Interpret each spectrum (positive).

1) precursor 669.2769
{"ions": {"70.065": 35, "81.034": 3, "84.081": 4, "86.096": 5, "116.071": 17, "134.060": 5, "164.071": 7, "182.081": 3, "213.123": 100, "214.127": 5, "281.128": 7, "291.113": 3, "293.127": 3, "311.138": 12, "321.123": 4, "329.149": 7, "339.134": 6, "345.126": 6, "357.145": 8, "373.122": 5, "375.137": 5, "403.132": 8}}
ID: Level 4: C36H39F3N2O7 | [M+H]+. RT = 162 s.
Assigned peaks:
  164.071 = C9H10NO2+
  134.060 = C8H8NO+
  116.071 = C5H10NO2+
  86.096 = C5H12N+
  70.065 = C4H8N+

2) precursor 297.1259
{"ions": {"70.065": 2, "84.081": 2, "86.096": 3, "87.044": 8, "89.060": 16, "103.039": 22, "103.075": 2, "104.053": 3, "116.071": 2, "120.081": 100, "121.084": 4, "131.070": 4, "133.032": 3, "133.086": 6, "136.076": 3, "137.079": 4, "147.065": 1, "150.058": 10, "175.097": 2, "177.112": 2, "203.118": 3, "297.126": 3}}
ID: Level 3: C14H20N2O3S | [M+H]+ | H-Phe-Met-OH or isomer | CSCCC(NC(=O)C(N)Cc1ccccc1)C(=O)O. Belongs to Carboxylic acids and derivatives. RT = 92 s.
Assigned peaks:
  297.126 = C14H21N2O3S+ precursor
  203.118 = C12H15N2O+ loss of C2H6O2S
  150.058 = C5H12NO2S+ loss of C9H9NO
  136.076 = C8H10NO+ loss of C6H11NO2S
  133.032 = C5H9O2S+ loss of C9H12N2O
  120.081 = C8H10N+ loss of C6H11NO3S
  104.053 = C4H10NS+ loss of C10H11NO3
  86.096 = C5H12N+
  84.081 = C5H10N+
  70.065 = C4H8N+

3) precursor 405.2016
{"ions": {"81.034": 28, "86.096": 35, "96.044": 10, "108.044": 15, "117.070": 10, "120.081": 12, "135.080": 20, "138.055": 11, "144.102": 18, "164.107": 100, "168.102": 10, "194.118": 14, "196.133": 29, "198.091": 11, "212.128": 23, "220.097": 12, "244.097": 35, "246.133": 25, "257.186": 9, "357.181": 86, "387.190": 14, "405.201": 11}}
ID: The ion is C21H29N2O6+. RT = 154 s.
Assigned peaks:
  405.201 = C21H29N2O6+ precursor
  387.190 = C21H27N2O5+ loss of H2O
  357.181 = C20H25N2O4+ loss of CH4O2
  257.186 = C13H25N2O3+ loss of C8H4O3
  246.133 = C11H20NO5+ loss of C10H9NO
  244.097 = C14H14NO3+ loss of C7H15NO3
  220.097 = C12H14NO3+ loss of C9H15NO3
  212.128 = C11H18NO3+ loss of C10H11NO3
  198.091 = C13H12NO+
  196.133 = C11H18NO2+
  194.118 = C11H16NO2+
  168.102 = C9H14NO2+
  164.107 = C10H14NO+
  144.102 = C7H14NO2+
  138.055 = C7H8NO2+
  135.080 = C9H11O+
  120.081 = C8H10N+
  117.070 = C9H9+
  108.044 = C6H6NO+
  96.044 = C5H6NO+
  86.096 = C5H12N+
  81.034 = C5H5O+

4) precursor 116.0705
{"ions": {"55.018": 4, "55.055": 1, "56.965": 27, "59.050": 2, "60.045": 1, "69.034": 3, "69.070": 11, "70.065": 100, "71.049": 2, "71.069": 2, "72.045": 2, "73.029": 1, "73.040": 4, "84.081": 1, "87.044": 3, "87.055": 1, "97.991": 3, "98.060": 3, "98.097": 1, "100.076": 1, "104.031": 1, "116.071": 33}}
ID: The ion is C5H10NO2+. Class: Carboxylic acids and derivatives. Possibly formed in the source. RT = 95 s.
Assigned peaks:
  116.071 = C5H10NO2+ precursor
  70.065 = C4H8N+ loss of CH2O2

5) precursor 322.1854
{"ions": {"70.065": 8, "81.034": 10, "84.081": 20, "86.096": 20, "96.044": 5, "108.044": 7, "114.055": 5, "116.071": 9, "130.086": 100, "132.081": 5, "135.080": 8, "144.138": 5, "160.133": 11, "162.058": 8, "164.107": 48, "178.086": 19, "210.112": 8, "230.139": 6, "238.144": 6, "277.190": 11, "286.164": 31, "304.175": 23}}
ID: Ion C14H28NO7+, likely [M+H]+ of C14H27NO7; structure open. RT = 83 s.
Assigned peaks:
  304.175 = C14H26NO6+ loss of H2O
  286.164 = C14H24NO5+ loss of 2 H2O
  238.144 = C13H20NO3+ loss of CH8O4
  230.139 = C11H20NO4+ loss of C3H8O3
  210.112 = C11H16NO3+ loss of C3H12O4
  164.107 = C10H14NO+ loss of C4H14O6
  160.133 = C8H18NO2+ loss of C6H10O5
  144.138 = C8H18NO+ loss of C6H10O6
  135.080 = C9H11O+ loss of C5H17NO6
  132.081 = C9H10N+ loss of C5H18O7
  130.086 = C6H12NO2+ loss of C8H16O5
  116.071 = C5H10NO2+
  114.055 = C5H8NO2+
  108.044 = C6H6NO+
  96.044 = C5H6NO+
  86.096 = C5H12N+
  84.081 = C5H10N+
  81.034 = C5H5O+
  70.065 = C4H8N+

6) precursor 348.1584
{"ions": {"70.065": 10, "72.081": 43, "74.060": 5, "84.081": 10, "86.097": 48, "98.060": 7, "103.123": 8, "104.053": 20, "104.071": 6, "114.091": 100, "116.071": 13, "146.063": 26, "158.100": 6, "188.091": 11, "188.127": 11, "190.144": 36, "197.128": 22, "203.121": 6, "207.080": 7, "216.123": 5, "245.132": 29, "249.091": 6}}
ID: Ion C14H26N3O5S+, likely [M+H]+ of C14H25N3O5S; structure open. RT = 110 s.
Ranked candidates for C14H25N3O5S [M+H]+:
  CSCCC(NC(=O)C(NC(C)=O)C(C)C)C(=O)NCC(=O)O (in silico) (14%)
  CSCCC(NC(C)=O)C(=O)NC(C(=O)NCC(=O)O)C(C)C (in silico) (5%)
  other (81%)
Assigned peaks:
  249.091 = C9H17N2O4S+ loss of C5H9NO
  245.132 = C11H21N2O2S+ loss of C3H5NO3
  216.123 = C10H18NO4+ loss of C4H8N2OS
  207.080 = C7H15N2O3S+ loss of C7H11NO2
  203.121 = C9H19N2OS+ loss of C5H7NO4
  197.128 = C10H17N2O2+ loss of C4H9NO3S
  190.144 = C9H20NO3+ loss of C5H6N2O2S
  188.127 = C9H18NO3+ loss of C5H8N2O2S
  188.091 = C8H14NO4+ loss of C6H12N2OS
  158.100 = C8H16NS+ loss of C6H10N2O5
  146.063 = C6H12NOS+
  116.071 = C5H10NO2+
  114.091 = C6H12NO+
  104.071 = C4H10NO2+
  104.053 = C4H10NS+
  103.123 = C5H15N2+
  98.060 = C5H8NO+
  86.097 = C5H12N+
  84.081 = C5H10N+
  74.060 = C3H8NO+
  72.081 = C4H10N+
  70.065 = C4H8N+

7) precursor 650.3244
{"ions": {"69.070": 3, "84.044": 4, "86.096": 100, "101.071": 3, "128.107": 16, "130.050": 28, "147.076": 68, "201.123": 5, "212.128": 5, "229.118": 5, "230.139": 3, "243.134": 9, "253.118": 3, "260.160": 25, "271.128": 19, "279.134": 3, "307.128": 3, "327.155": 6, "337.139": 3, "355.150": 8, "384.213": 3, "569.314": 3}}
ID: Ion C27H48N5O13+, likely [M+H]+ of C27H47N5O13; structure open. Class: Carboxylic acids and derivatives. RT = 168 s.
Assigned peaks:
  355.150 = C16H23N2O7+
  327.155 = C15H23N2O6+
  271.128 = C12H19N2O5+
  260.160 = C11H22N3O4+
  243.134 = C11H19N2O4+
  229.118 = C10H17N2O4+
  212.128 = C11H18NO3+
  201.123 = C9H17N2O3+
  147.076 = C5H11N2O3+
  130.050 = C5H8NO3+
  128.107 = C7H14NO+
  86.096 = C5H12N+
  84.044 = C4H6NO+

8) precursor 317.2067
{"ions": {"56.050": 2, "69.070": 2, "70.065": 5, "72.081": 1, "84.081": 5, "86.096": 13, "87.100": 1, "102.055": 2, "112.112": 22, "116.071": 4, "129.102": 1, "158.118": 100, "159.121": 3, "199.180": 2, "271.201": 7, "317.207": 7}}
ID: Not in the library, but it fragments like Pro-ile (CCC(C)C(NC(=O)C1CCCN1)C(=O)O) offset by +88.0524 = +C4H8O2. (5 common, 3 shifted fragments) So [M+H]+ of C15H28N2O5. The formula is firmer than the structure. RT = 143 s.
Assigned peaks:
  317.207 = C15H29N2O5+ precursor
  271.201 = C14H27N2O3+ loss of CH2O2
  158.118 = C8H16NO2+ loss of C7H13NO3
  129.102 = C6H13N2O+ loss of C9H16O4
  116.071 = C5H10NO2+
  86.096 = C5H12N+
  84.081 = C5H10N+
  72.081 = C4H10N+
  70.065 = C4H8N+
  69.070 = C5H9+

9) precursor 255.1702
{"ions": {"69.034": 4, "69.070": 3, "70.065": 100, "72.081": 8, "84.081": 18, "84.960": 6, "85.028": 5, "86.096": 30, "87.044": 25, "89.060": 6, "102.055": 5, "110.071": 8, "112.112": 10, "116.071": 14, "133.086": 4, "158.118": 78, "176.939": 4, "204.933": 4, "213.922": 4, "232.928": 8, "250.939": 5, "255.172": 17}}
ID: Tentative composition C13H23N2O3+. RT = 114 s.
Assigned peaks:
  255.172 = C13H23N2O3+ precursor
  158.118 = C8H16NO2+ loss of C5H7NO
  116.071 = C5H10NO2+ loss of C8H13NO
  112.112 = C7H14N+ loss of C6H9NO3
  102.055 = C4H8NO2+ loss of C9H15NO
  87.044 = C4H7O2+ loss of C9H16N2O
  86.096 = C5H12N+ loss of C8H11NO3
  85.028 = C4H5O2+ loss of C9H18N2O
  84.081 = C5H10N+ loss of C8H13NO3
  72.081 = C4H10N+ loss of C9H13NO3
  70.065 = C4H8N+ loss of C9H15NO3

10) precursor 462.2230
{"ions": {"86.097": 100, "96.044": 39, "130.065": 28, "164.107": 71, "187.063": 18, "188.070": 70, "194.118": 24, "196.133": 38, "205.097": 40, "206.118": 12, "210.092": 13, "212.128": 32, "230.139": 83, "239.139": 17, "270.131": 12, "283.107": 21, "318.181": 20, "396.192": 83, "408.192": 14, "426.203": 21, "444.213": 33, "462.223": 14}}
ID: The ion is C23H32N3O7+. Class: Carboxylic acids and derivatives. RT = 152 s.
Assigned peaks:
  462.223 = C23H32N3O7+ precursor
  444.213 = C23H30N3O6+ loss of H2O
  426.203 = C23H28N3O5+ loss of 2 H2O
  408.192 = C23H26N3O4+ loss of 3 H2O
  396.192 = C22H26N3O4+ loss of CH6O3
  318.181 = C17H24N3O3+ loss of C6H8O4
  283.107 = C16H15N2O3+ loss of C7H17NO4
  270.131 = C8H20N3O7+ loss of C15H12
  239.139 = C12H19N2O3+
  230.139 = C11H20NO4+
  212.128 = C11H18NO3+
  210.092 = C14H12NO+
  206.118 = C12H16NO2+
  205.097 = C11H13N2O2+
  196.133 = C11H18NO2+
  194.118 = C11H16NO2+
  188.070 = C11H10NO2+
  187.063 = C11H9NO2+•
  164.107 = C10H14NO+
  130.065 = C9H8N+
  96.044 = C5H6NO+
  86.097 = C5H12N+

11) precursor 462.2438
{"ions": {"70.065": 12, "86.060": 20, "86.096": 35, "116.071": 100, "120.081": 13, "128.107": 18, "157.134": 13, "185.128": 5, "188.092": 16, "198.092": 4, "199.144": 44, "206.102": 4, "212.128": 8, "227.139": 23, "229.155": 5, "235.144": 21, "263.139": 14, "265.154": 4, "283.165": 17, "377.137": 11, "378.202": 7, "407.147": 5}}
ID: Ion C20H36N3O9+, likely [M+H]+ of C20H35N3O9; structure open. Class: Carboxylic acids and derivatives. RT = 126 s.
Assigned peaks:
  378.202 = C19H28N3O5+ loss of CH8O4
  283.165 = C14H23N2O4+ loss of C6H13NO5
  265.154 = C14H21N2O3+ loss of C6H15NO6
  235.144 = C13H19N2O2+
  229.155 = C11H21N2O3+
  227.139 = C11H19N2O3+
  212.128 = C11H18NO3+
  206.102 = C8H16NO5+
  199.144 = C10H19N2O2+
  198.092 = C13H12NO+
  188.092 = C8H14NO4+
  185.128 = C9H17N2O2+
  157.134 = C8H17N2O+
  128.107 = C7H14NO+
  120.081 = C8H10N+
  116.071 = C5H10NO2+
  86.096 = C5H12N+
  86.060 = C4H8NO+
  70.065 = C4H8N+

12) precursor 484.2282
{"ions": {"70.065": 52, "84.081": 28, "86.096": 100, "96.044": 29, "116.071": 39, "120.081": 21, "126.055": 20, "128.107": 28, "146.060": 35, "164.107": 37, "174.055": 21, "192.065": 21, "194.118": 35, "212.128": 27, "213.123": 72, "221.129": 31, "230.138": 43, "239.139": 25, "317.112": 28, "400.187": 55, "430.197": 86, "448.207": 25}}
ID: Ion C22H34N3O9+, likely [M+H]+ of C22H33N3O9; structure open. RT = 143 s.
Assigned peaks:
  448.207 = C22H30N3O7+ loss of 2 H2O
  430.197 = C22H28N3O6+ loss of 3 H2O
  400.187 = C21H26N3O5+ loss of CH8O4
  239.139 = C12H19N2O3+
  230.138 = C11H20NO4+
  221.129 = C12H17N2O2+
  213.123 = C10H17N2O3+
  212.128 = C11H18NO3+
  194.118 = C11H16NO2+
  192.065 = C10H10NO3+
  174.055 = C10H8NO2+
  164.107 = C10H14NO+
  146.060 = C9H8NO+
  128.107 = C7H14NO+
  126.055 = C6H8NO2+
  120.081 = C8H10N+
  116.071 = C5H10NO2+
  96.044 = C5H6NO+
  86.096 = C5H12N+
  84.081 = C5H10N+
  70.065 = C4H8N+

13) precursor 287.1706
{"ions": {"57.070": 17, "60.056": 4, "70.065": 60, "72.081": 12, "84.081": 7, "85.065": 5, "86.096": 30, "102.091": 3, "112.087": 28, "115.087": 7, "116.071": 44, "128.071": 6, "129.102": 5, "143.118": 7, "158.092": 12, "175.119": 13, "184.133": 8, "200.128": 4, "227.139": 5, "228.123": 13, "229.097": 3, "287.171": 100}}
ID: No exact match. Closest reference: Arg-C5:0, CCCCC(=O)NC(CCCNC(=N)N)C(=O)O ([M+H]+ 259.1765), shifted by +27.9949 (+CO). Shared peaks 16, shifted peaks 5. Formula C12H22N4O4, [M+H]+. The scaffold is a hypothesis. RT = 119 s.
Assigned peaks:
  287.171 = C12H23N4O4+ precursor
  228.123 = C11H18NO4+ loss of CH5N3
  227.139 = C11H19N2O3+ loss of CH4N2O
  200.128 = C10H18NO3+ loss of C2H5N3O
  184.133 = C10H18NO2+ loss of C2H5N3O2
  175.119 = C6H15N4O2+ loss of C6H8O2
  158.092 = C6H12N3O2+ loss of C6H11NO2
  116.071 = C5H10NO2+ loss of C7H13N3O2
  115.087 = C5H11N2O+ loss of C7H12N2O3
  112.087 = C5H10N3+ loss of C7H13NO4
  102.091 = C5H12NO+ loss of C7H11N3O3
  85.065 = C5H9O+
  84.081 = C5H10N+
  72.081 = C4H10N+
  70.065 = C4H8N+
  57.070 = C4H9+

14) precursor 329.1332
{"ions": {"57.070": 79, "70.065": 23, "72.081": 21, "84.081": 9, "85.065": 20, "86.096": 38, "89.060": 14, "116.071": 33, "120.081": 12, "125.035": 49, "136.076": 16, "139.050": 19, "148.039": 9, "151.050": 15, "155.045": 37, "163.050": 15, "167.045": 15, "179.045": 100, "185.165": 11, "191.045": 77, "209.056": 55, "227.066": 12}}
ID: Ion C14H21N2O7+, likely [M+H]+ of C14H20N2O7; structure open. RT = 146 s.
Assigned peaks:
  227.066 = C9H11N2O5+ loss of C5H10O2
  209.056 = C9H9N2O4+ loss of C5H12O3
  179.045 = C8H7N2O3+ loss of C6H14O4
  167.045 = C7H7N2O3+ loss of C7H14O4
  163.050 = C8H7N2O2+ loss of C6H14O5
  155.045 = C6H7N2O3+ loss of C8H14O4
  151.050 = C7H7N2O2+ loss of C7H14O5
  148.039 = C8H6NO2+ loss of C6H15NO5
  139.050 = C6H7N2O2+ loss of C8H14O5
  136.076 = C8H10NO+ loss of C6H11NO6
  125.035 = C5H5N2O2+
  120.081 = C8H10N+
  116.071 = C5H10NO2+
  89.060 = C4H9O2+
  86.096 = C5H12N+
  85.065 = C5H9O+
  84.081 = C5H10N+
  72.081 = C4H10N+
  70.065 = C4H8N+
  57.070 = C4H9+

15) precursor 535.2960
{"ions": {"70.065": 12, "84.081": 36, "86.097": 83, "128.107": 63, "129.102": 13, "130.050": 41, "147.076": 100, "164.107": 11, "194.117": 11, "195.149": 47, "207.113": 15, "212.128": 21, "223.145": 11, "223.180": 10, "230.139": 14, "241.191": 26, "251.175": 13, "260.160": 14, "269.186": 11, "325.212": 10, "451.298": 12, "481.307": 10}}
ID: Ion C23H43N4O10+, likely [M+H]+ of C23H42N4O10; structure open. Class: Carboxylic acids and derivatives. RT = 160 s.
Assigned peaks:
  325.212 = C17H29N2O4+
  269.186 = C14H25N2O3+
  260.160 = C11H22N3O4+
  251.175 = C14H23N2O2+
  241.191 = C13H25N2O2+
  230.139 = C11H20NO4+
  223.180 = C13H23N2O+
  223.145 = C12H19N2O2+
  212.128 = C11H18NO3+
  207.113 = C11H15N2O2+
  195.149 = C11H19N2O+
  194.117 = C11H16NO2+
  164.107 = C10H14NO+
  147.076 = C5H11N2O3+
  130.050 = C5H8NO3+
  129.102 = C6H13N2O+
  128.107 = C7H14NO+
  86.097 = C5H12N+
  84.081 = C5H10N+
  70.065 = C4H8N+

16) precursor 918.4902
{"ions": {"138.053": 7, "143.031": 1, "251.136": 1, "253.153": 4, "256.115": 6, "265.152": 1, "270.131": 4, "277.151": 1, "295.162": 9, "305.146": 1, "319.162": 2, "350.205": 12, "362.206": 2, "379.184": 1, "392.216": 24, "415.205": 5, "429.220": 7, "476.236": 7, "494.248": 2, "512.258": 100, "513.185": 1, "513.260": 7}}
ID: No confident match or formula. RT = 107 s

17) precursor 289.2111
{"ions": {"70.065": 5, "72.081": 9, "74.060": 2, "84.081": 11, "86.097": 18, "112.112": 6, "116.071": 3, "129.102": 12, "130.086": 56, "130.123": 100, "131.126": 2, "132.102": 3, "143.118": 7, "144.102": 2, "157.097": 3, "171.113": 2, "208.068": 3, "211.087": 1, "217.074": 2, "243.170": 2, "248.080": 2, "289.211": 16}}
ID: Tentative composition C14H29N2O4+. Class: Carboxylic acids and derivatives. RT = 93 s.
Assigned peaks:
  289.211 = C14H29N2O4+ precursor
  143.118 = C7H15N2O+ loss of C7H14O3
  130.123 = C7H16NO+ loss of C7H13NO3
  130.086 = C6H12NO2+ loss of C8H17NO2
  129.102 = C6H13N2O+ loss of C8H16O3
  112.112 = C7H14N+ loss of C7H15NO4
  86.097 = C5H12N+
  84.081 = C5H10N+
  72.081 = C4H10N+
  70.065 = C4H8N+

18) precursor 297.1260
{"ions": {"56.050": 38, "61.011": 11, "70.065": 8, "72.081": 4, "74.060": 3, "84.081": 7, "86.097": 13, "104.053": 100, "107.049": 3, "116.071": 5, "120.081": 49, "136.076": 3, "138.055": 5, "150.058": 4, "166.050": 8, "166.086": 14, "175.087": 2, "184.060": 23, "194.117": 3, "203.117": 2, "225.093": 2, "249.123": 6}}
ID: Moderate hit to H-Met-Phe-OH, CSCCC(N)C(=O)NC(Cc1ccccc1)C(=O)O; C14H20N2O3S as [M+H]+. The formula is firmer than the structure. Compound class: Organic acids and derivatives / Carboxylic acids and derivatives. RT = 124 s.
Assigned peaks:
  249.123 = C13H17N2O3+ loss of CH4S
  203.117 = C12H15N2O+ loss of C2H6O2S
  175.087 = C10H11N2O+ loss of C4H10O2S
  166.086 = C9H12NO2+ loss of C5H9NOS
  120.081 = C8H10N+ loss of C6H11NO3S
  116.071 = C5H10NO2+ loss of C9H11NOS
  104.053 = C4H10NS+ loss of C10H11NO3
  86.097 = C5H12N+
  84.081 = C5H10N+
  74.060 = C3H8NO+
  72.081 = C4H10N+
  70.065 = C4H8N+
  61.011 = C2H5S+
  56.050 = C3H6N+

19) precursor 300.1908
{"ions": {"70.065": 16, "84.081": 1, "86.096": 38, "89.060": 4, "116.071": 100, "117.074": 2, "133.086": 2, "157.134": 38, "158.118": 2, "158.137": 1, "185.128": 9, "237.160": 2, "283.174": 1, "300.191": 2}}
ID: Ion C14H26N3O4+, likely [M+H]+ of C14H25N3O4; structure open. Class: Carboxylic acids and derivatives. RT = 64 s.
Ranked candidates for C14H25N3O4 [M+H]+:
  Ala-Ile-Pro, CCC(C)C(NC(=O)C(C)N)C(=O)N1CCCC1C(=O)O (11%)
  Ala-Leu-Pro, CC(C)CC(NC(=O)C(C)N)C(=O)N1CCCC1C(=O)O (9%)
  other (80%)
Assigned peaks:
  300.191 = C14H26N3O4+ precursor
  185.128 = C9H17N2O2+ loss of C5H9NO2
  157.134 = C8H17N2O+ loss of C6H9NO3
  116.071 = C5H10NO2+ loss of C9H16N2O2
  86.096 = C5H12N+
  70.065 = C4H8N+

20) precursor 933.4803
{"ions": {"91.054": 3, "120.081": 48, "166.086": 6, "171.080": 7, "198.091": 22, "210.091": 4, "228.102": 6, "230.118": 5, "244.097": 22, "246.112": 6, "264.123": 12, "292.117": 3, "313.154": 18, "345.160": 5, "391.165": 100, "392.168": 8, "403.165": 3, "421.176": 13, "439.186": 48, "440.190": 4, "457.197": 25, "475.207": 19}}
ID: Unassigned. RT = 165 s

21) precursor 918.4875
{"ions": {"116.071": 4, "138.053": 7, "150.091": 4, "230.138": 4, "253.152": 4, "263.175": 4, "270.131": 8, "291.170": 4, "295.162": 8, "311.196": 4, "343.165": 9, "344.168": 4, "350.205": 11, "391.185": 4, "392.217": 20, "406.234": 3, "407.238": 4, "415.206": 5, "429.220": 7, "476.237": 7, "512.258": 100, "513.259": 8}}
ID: Unassigned. RT = 76 s

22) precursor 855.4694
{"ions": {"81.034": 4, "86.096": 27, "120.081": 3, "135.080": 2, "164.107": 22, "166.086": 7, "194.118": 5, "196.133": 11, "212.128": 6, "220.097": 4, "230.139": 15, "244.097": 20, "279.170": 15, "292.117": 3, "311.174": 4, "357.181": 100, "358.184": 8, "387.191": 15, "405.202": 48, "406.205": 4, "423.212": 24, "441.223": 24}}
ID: Unknown. RT = 156 s

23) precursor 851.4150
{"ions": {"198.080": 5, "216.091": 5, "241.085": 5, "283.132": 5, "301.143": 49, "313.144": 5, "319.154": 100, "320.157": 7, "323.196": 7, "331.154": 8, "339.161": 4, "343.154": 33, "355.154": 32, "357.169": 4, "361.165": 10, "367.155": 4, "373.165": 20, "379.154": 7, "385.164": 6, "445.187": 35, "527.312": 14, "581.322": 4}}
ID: Unknown. RT = 83 s

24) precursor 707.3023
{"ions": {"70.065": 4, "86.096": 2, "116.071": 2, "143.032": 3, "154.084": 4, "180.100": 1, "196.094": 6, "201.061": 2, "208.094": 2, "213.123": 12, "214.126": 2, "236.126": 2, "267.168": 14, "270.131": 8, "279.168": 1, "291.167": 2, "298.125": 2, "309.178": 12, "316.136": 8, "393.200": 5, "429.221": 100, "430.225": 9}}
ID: No confident match or formula. RT = 137 s

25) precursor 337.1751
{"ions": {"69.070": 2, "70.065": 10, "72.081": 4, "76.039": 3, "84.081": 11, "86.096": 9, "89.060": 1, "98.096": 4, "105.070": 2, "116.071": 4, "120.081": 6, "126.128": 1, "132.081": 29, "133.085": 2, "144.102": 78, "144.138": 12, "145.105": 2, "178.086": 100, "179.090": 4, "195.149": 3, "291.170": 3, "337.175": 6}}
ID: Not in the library, but it fragments like H-Leu-Phe-OH (CC(C)CC(N)C(=O)NC(Cc1ccccc1)C(=O)O) offset by +58.0055 = +C2H2O2. 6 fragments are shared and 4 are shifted. Formula C17H24N2O5, [M+H]+. The formula is firmer than the structure. RT = 155 s.
Assigned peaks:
  337.175 = C17H25N2O5+ precursor
  178.086 = C10H12NO2+ loss of C7H13NO3
  144.102 = C7H14NO2+ loss of C10H11NO3
  132.081 = C9H10N+
  120.081 = C8H10N+
  116.071 = C5H10NO2+
  86.096 = C5H12N+
  84.081 = C5H10N+
  72.081 = C4H10N+
  70.065 = C4H8N+
  69.070 = C5H9+

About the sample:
Sample origin: Homo sapiens
MS platform: Q Exactive
Study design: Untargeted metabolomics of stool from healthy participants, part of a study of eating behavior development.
Extract: ethanol-water (9:1)
Clinical group: healthy
Material: stool
Method: C18 RP-UHPLC, Q Exactive, positive mode
Dataset: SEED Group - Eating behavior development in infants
